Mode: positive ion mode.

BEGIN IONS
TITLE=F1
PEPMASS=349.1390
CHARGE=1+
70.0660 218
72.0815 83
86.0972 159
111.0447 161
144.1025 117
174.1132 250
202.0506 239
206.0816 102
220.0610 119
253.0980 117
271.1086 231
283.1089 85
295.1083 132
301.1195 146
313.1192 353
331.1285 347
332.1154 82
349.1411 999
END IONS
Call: The ion is C17H21N2O6+. (p = 0.98). RT 6.0 min.
Peak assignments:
- 70.0660 C4H8N+
- 72.0815 C4H10N+
- 86.0972 C5H12N+
- 111.0447 C6H7O2+
- 144.1025 C7H14NO2+
- 174.1132 C8H16NO3+
- 202.0506 C11H8NO3+
- 206.0816 C11H12NO3+
- 220.0610 C11H10NO4+
- 253.0980 C15H13N2O2+ loss of C2H8O4
- 271.1086 C15H15N2O3+ loss of C2H6O3
- 283.1089 C16H15N2O3+ loss of CH6O3
- 295.1083 C17H15N2O3+ loss of 3 H2O
- 301.1195 C16H17N2O4+ loss of CH4O2
- 313.1192 C17H17N2O4+ loss of 2 H2O
- 332.1154 C17H18NO6+ loss of NH3
- 349.1411 C17H21N2O6+ precursor

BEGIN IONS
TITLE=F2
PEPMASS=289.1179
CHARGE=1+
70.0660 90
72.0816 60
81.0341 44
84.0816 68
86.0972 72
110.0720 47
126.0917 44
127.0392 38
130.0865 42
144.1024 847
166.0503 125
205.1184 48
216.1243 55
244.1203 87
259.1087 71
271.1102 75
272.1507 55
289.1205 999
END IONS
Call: Formula only (level 4): ion C15H17N2O4+; adduct uncertain. RT 6.0 min.
Peak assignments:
- 70.0660 C4H8N+
- 72.0816 C4H10N+
- 81.0341 C5H5O+
- 84.0816 C5H10N+
- 86.0972 C5H12N+
- 126.0917 C7H12NO+
- 127.0392 C6H7O3+
- 130.0865 C6H12NO2+
- 166.0503 C8H8NO3+
- 259.1087 C14H15N2O3+ loss of CH2O
- 289.1205 C15H17N2O4+ precursor

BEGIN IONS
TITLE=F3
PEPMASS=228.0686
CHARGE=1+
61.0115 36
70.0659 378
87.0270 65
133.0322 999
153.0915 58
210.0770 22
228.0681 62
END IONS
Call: Tentative composition C10H14NO3S+. (p = 0.70). RT 6.0 min.
Structure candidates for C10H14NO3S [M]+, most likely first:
- CSCCC(C(=O)O)[n+]1cccc(O)c1 (in silico): 17%
- something else: 83%
Peak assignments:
- 70.0659 C4H8N+
- 87.0270 C4H7S+
- 133.0322 C5H9O2S+ loss of C5H5NO
- 153.0915 C9H13O2+ loss of CHNOS
- 228.0681 C10H14NO3S+ precursor

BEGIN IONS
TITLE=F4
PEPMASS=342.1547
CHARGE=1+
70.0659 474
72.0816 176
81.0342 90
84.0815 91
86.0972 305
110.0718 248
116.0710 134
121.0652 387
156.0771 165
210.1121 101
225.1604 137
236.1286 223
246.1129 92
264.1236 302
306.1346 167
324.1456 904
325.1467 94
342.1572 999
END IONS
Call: Formula C16H23NO7 ([M+H]+), rings plus double bonds: 6. No structure assigned. RT 6.1 min.
Peak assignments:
- 70.0659 C4H8N+
- 72.0816 C4H10N+
- 81.0342 C5H5O+
- 84.0815 C5H10N+
- 86.0972 C5H12N+
- 116.0710 C5H10NO2+
- 121.0652 C8H9O+
- 236.1286 C13H18NO3+
- 246.1129 C14H16NO3+ loss of C2H8O4
- 264.1236 C14H18NO4+ loss of C2H6O3
- 306.1346 C16H20NO5+ loss of 2 H2O
- 324.1456 C16H22NO6+ loss of H2O
- 342.1572 C16H24NO7+ precursor

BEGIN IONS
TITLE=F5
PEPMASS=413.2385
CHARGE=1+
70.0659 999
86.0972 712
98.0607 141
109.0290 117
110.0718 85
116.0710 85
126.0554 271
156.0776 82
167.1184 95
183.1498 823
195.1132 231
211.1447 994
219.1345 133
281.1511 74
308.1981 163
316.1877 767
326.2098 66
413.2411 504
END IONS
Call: Likely formula C19H32N4O6 ([M+H]+, ion C19H33N4O6+). Likely class: Polypeptides. (p = 1.00). RT 6.1 min.
Peak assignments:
- 70.0659 C4H8N+
- 86.0972 C5H12N+
- 98.0607 C5H8NO+
- 109.0290 C6H5O2+
- 110.0718 C5H8N3+
- 116.0710 C5H10NO2+
- 126.0554 C6H8NO2+
- 156.0776 C6H10N3O2+
- 167.1184 C9H15N2O+
- 183.1498 C10H19N2O+
- 195.1132 C10H15N2O2+
- 211.1447 C11H19N2O2+
- 219.1345 C9H19N2O4+
- 281.1511 C14H21N2O4+
- 308.1981 C16H26N3O3+
- 316.1877 C14H26N3O5+ loss of C5H7NO
- 326.2098 C16H28N3O4+ loss of C3H5NO2
- 413.2411 C19H33N4O6+ precursor

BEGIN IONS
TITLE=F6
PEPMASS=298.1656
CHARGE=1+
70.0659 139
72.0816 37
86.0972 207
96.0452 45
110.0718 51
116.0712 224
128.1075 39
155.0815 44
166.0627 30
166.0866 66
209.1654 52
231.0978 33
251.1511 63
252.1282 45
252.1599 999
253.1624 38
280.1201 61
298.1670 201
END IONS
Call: Likely formula C15H23NO5 ([M+H]+, ion C15H24NO5+). Likely class: Carboxylic acids and derivatives. (p = 0.86). RT 6.1 min.
Peak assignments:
- 70.0659 C4H8N+
- 86.0972 C5H12N+
- 96.0452 C5H6NO+
- 116.0712 C5H10NO2+
- 166.0866 C9H12NO2+
- 252.1599 C14H22NO3+ loss of CH2O2
- 298.1670 C15H24NO5+ precursor

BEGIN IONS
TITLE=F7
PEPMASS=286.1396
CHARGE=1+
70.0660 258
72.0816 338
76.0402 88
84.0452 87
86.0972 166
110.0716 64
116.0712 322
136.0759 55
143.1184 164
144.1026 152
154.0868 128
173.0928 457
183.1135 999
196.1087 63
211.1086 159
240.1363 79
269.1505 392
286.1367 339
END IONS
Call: Likely formula C12H19N3O5 ([M+H]+, ion C12H20N3O5+). (p = 0.97). RT 6.1 min.
Peak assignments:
- 70.0660 C4H8N+
- 72.0816 C4H10N+
- 76.0402 C2H6NO2+
- 84.0452 C4H6NO+
- 86.0972 C5H12N+
- 110.0716 C5H8N3+
- 116.0712 C5H10NO2+
- 136.0759 C8H10NO+
- 143.1184 C7H15N2O+
- 144.1026 C7H14NO2+
- 154.0868 C8H12NO2+
- 173.0928 C7H13N2O3+
- 183.1135 C9H15N2O2+
- 196.1087 C9H14N3O2+ loss of C3H6O3
- 211.1086 C10H15N2O3+ loss of C2H5NO2
- 240.1363 C11H18N3O3+ loss of CH2O2

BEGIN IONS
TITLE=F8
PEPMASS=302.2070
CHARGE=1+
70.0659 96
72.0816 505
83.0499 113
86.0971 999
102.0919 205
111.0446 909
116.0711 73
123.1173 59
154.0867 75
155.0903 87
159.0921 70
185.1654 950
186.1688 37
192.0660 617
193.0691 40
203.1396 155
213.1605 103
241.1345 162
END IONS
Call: Likely formula C14H27N3O4 ([M+H]+, ion C14H28N3O4+). (p = 0.98). RT 6.1 min.
Peak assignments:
- 70.0659 C4H8N+
- 72.0816 C4H10N+
- 83.0499 C5H7O+
- 86.0971 C5H12N+
- 102.0919 C5H12NO+
- 111.0446 C6H7O2+
- 116.0711 C5H10NO2+
- 123.1173 C9H15+
- 154.0867 C8H12NO2+
- 159.0921 C10H11N2+
- 185.1654 C10H21N2O+
- 203.1396 C9H19N2O3+ loss of C5H9NO
- 213.1605 C11H21N2O2+ loss of C3H7NO2

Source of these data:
Source given for the study: cereal vinegar sediment (food)
Acquired on: Q Exactive HF-X
Preparation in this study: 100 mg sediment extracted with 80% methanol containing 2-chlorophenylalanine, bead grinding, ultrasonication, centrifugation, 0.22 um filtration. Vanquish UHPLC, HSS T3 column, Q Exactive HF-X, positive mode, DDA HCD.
Sample metadata: extract: 80% methanol; material: cereal vinegar sediment; method: positive mode, HSS T3, Q Exactive HF-X
Title: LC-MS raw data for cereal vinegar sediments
Keywords: cereal vinegar sediment, LC-MS
